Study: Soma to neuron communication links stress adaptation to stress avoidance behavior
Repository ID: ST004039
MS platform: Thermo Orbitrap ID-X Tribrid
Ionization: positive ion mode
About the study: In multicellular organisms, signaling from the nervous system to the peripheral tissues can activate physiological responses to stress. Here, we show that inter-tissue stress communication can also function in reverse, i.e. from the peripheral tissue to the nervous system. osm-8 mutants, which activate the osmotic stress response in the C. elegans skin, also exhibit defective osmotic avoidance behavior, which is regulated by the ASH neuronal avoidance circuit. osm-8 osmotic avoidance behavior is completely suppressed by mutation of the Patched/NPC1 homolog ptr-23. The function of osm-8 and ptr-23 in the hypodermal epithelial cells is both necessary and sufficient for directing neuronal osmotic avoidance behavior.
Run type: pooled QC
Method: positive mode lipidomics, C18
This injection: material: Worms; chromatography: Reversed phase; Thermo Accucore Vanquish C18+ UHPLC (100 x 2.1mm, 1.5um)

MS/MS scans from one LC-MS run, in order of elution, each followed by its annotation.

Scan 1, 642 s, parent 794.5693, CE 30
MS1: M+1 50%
peak_list = [(184.0733, 100, "C5H15NO4P+")]
Interpretation: Ion formula C45H81NO8P+; adduct and structure open. Likely class: Glycerophospholipids. (p = 1.00)

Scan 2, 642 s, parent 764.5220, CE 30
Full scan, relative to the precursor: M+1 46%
peak_list = [(623.5018, 100, "C41H67O4+ (C2H8NO4P lost)"), (339.2884, 69, "C21H39O3+"), (95.0858, 26, "C7H11+"), (81.0700, 20, "C6H9+"), (93.0697, 14, "C7H9+"), (184.0736, 14, "C5H15NO4P+"), (145.0993, 12), (364.0324, 12), (109.1012, 11, "C8H13+")]
Interpretation: Ion formula C43H75NO8P+; adduct and structure open. Likely class: Glycerophospholipids. (p = 0.99)

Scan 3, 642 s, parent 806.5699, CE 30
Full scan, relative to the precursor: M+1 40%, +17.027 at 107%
peak_list = [(184.0732, 100, "C5H15NO4P+"), (184.0523, 5), (86.0963, 4, "C5H12N+")]
Interpretation: Ion C46H81NO8P+, likely [M+H]+ of C46H80NO8P; structure open. Likely class: Glycerophospholipids. (p = 0.94)
